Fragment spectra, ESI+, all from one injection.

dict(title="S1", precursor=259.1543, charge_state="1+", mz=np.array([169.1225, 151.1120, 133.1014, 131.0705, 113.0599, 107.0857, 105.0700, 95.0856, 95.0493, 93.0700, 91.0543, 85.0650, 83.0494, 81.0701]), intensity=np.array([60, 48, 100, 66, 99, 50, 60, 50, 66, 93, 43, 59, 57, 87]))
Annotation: No annotation. Eluted at 4.1 min.

dict(title="S2", precursor=294.1814, charge_state="1+", mz=np.array([277.1551, 232.1336, 204.1385, 190.1228]), intensity=np.array([100, 42, 8, 7]), assignment=["C15H21N2O3+ (NH3 lost)", "C14H18NO2+ (CH6N2O lost)", "C13H18NO+ (C2H6N2O2 lost)", "C12H16NO+ (C3H8N2O2 lost)"])
Annotation: The ion is C15H24N3O3+. Eluted at 4.4 min.

dict(title="S3", precursor=356.2288, charge_state="1+", mz=np.array([356.2299, 339.1441, 321.1970, 321.1389, 303.1278, 275.1322, 263.1495, 177.1124, 133.0861, 131.0705, 127.0755, 113.0598, 89.0598, 87.0442]), intensity=np.array([27, 24, 35, 32, 18, 14, 22, 29, 44, 11, 38, 20, 100, 82]), assignment=["C15H34NO8+ (precursor)", "", "", "", "", "", "C12H23O6+ (C3H11NO2 lost)", "C8H17O4+ (C7H17NO4 lost)", "C6H13O3+", "C6H11O3+", "C7H11O2+", "C6H9O2+", "C4H9O2+", "C4H7O2+"])
Annotation: Ion C15H34NO8+, likely [M+NH4]+ of C15H30O8; structure open. Eluted at 4.3 min.

dict(title="S4", precursor=472.2758, charge_state="1+", mz=np.array([455.2496, 211.1525, 209.1653, 155.0704, 133.0860, 125.0600, 114.0915, 111.0441, 100.1122, 99.0442, 95.0493, 89.0599, 87.0443, 83.0493]), intensity=np.array([77, 18, 16, 30, 61, 19, 19, 46, 30, 57, 20, 100, 55, 22]), assignment=["C20H39O11+ (NH3 lost)", "", "", "C8H11O3+", "C6H13O3+", "C7H9O2+", "", "C6H7O2+", "", "C5H7O2+", "C6H7O+", "C4H9O2+", "C4H7O2+", "C5H7O+"])
Annotation: The ion is C20H42NO11+. Eluted at 3.9 min.

dict(title="S5", precursor=267.1705, charge_state="1+", mz=np.array([267.1715, 250.1445, 250.1082, 249.1605, 249.1230, 232.1334, 222.1487, 222.1131, 208.1334, 206.1541, 205.1463, 204.1385, 138.0915, 89.0598]), intensity=np.array([85, 20, 16, 81, 10, 13, 19, 14, 17, 13, 17, 100, 39, 8]), assignment=["C14H23N2O3+ (precursor)", "C14H20NO3+ (NH3 lost)", "", "C14H21N2O2+ (H2O lost)", "", "C14H18NO2+ (H2O + NH3 lost)", "C13H20NO2+ (CH3NO lost)", "C12H16NO3+ (C2H7N lost)", "C12H18NO2+ (C2H5NO lost)", "C13H20NO+ (CH3NO2 lost)", "C13H19NO+•", "C13H18NO+ (CH5NO2 lost)", "C8H12NO+ (C6H11NO2 lost)", ""])
Annotation: The ion is C14H23N2O3+. Eluted at 3.8 min.

dict(title="S6", precursor=249.1600, charge_state="1+", mz=np.array([249.1606, 232.1333, 232.0974, 231.1500, 231.1129, 207.1138, 204.1386, 204.1024, 203.1565, 188.1071, 176.1071, 161.1326, 148.0756, 133.1013]), intensity=np.array([100, 6, 4, 31, 3, 4, 10, 4, 3, 6, 9, 4, 2, 6]), assignment=["C14H21N2O2+ (precursor)", "C14H18NO2+ (NH3 lost)", "", "C14H19N2O+ (H2O lost)", "", "C11H15N2O2+ (C3H6 lost)", "C13H18NO+ (CH3NO lost)", "C12H14NO2+ (C2H7N lost)", "", "C12H14NO+ (C2H7NO lost)", "C11H14NO+ (C3H7NO lost)", "C12H17+ (C2H4N2O2 lost)", "C9H10NO+ (C5H11NO lost)", "C10H13+ (C4H8N2O2 lost)"])
Annotation: Tentative composition C14H21N2O2+. Eluted at 3.9 min.

dict(title="S7", precursor=323.1703, charge_state="1+", mz=np.array([306.1353, 305.1456, 291.1349, 288.1442, 287.1305, 261.1338, 217.1073, 199.0965, 173.0812, 155.0705, 129.0547, 111.0442, 101.0599, 83.0494]), intensity=np.array([7, 11, 6, 4, 5, 6, 100, 8, 56, 49, 7, 27, 5, 7]), assignment=["", "", "", "", "", "C12H21O6+ (C2H6O2 lost)", "C10H17O5+ (C4H10O3 lost)", "", "C8H13O4+ (C6H14O4 lost)", "C8H11O3+ (C6H16O5 lost)", "C6H9O3+ (C8H18O5 lost)", "C6H7O2+", "C5H9O2+", "C5H7O+"])
Annotation: The ion is C14H27O8+. Eluted at 4.3 min.

dict(title="S8", precursor=331.2230, charge_state="1+", mz=np.array([228.1597, 210.1490, 189.1122, 125.0961]), intensity=np.array([100, 5, 4, 2]), assignment=["C12H22NO3+ (C4H9NO2 lost)", "C12H20NO2+ (C4H11NO3 lost)", "", ""])
Annotation: Tentative composition C16H31N2O5+. Eluted at 3.6 min.

dict(title="S9", precursor=263.1393, charge_state="1+", mz=np.array([263.1404, 246.1127, 245.1291, 218.1178, 204.1027, 202.1231, 200.1072, 176.1072, 152.0708, 147.1171, 126.0552, 124.0760, 110.0602, 93.0700]), intensity=np.array([100, 10, 11, 6, 4, 3, 3, 7, 10, 3, 3, 4, 4, 4]), assignment=["C14H19N2O3+ (precursor)", "C14H16NO3+ (NH3 lost)", "C14H17N2O2+ (H2O lost)", "C13H16NO2+ (CH3NO lost)", "C12H14NO2+ (C2H5NO lost)", "C13H16NO+ (CH3NO2 lost)", "C13H14NO+ (CH5NO2 lost)", "C11H14NO+ (C3H5NO2 lost)", "C8H10NO2+ (C6H9NO lost)", "C11H15+ (C3H4N2O3 lost)", "C6H8NO2+ (C8H11NO lost)", "C7H10NO+ (C7H9NO2 lost)", "C6H8NO+ (C8H11NO2 lost)", "C7H9+ (C7H10N2O3 lost)"])
Annotation: The ion is C14H19N2O3+. Eluted at 4.2 min.

dict(title="S10", precursor=364.2125, charge_state="1+", mz=np.array([364.2124, 311.1854, 293.1751, 271.1544, 253.1436, 167.1069, 149.0964, 145.0861, 137.0963, 127.0755, 119.0857, 109.0650, 100.0758, 81.0701]), intensity=np.array([100, 5, 14, 26, 6, 23, 7, 22, 11, 26, 5, 12, 12, 13]), assignment=["C20H30NO5+ (precursor)", "C17H27O5+ (C3H3N lost)", "C17H25O4+ (C3H5NO lost)", "C14H23O5+ (C6H7N lost)", "C14H21O4+ (C6H9NO lost)", "C10H15O2+ (C10H15NO3 lost)", "C10H13O+", "C7H13O3+", "C9H13O+", "C7H11O2+", "C9H11+", "C7H9O+", "C5H10NO+", "C6H9+"])
Annotation: The ion is C20H30NO5+. Eluted at 4.2 min.

dict(title="S11", precursor=289.1548, charge_state="1+", mz=np.array([289.1560, 271.1436, 271.1078, 257.1287, 242.1053, 229.1347, 214.1099, 150.0916, 109.0650, 95.0492, 83.0496]), intensity=np.array([66, 5, 7, 100, 3, 9, 3, 7, 3, 2, 2]), assignment=["C16H21N2O3+ (precursor)", "C16H19N2O2+ (H2O lost)", "", "C15H17N2O2+ (CH4O lost)", "", "C14H17N2O+ (C2H4O2 lost)", "", "C9H12NO+ (C7H9NO2 lost)", "", "", ""])
Annotation: The ion is C16H21N2O3+. Eluted at 3.6 min.

dict(title="S12", precursor=295.1656, charge_state="1+", mz=np.array([295.1648, 278.1394, 277.1542, 277.1178, 259.1320, 249.1607, 231.1370, 154.0865, 133.0861, 124.0759, 113.0598, 89.0599, 87.0442, 84.0810]), intensity=np.array([100, 22, 47, 11, 17, 27, 11, 17, 12, 26, 12, 17, 28, 11]), assignment=["C15H23N2O4+ (precursor)", "C15H20NO4+ (NH3 lost)", "C15H21N2O3+ (H2O lost)", "", "", "C14H21N2O2+ (CH2O2 lost)", "", "C8H12NO2+ (C7H11NO2 lost)", "", "C7H10NO+ (C8H13NO3 lost)", "C6H9O2+ (C9H14N2O2 lost)", "", "C4H7O2+", "C5H10N+"])
Annotation: The ion is C15H23N2O4+. Eluted at 4.0 min.

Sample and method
Source given for the study: environmental samples
Instrument: Q Exactive
Study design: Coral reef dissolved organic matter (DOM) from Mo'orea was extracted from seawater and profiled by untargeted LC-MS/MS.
Material: seawater DOM (PPL extract)
Method: Q Exactive LC-MS/MS, PPL extract
Setting: coral reef, Mo'orea
Data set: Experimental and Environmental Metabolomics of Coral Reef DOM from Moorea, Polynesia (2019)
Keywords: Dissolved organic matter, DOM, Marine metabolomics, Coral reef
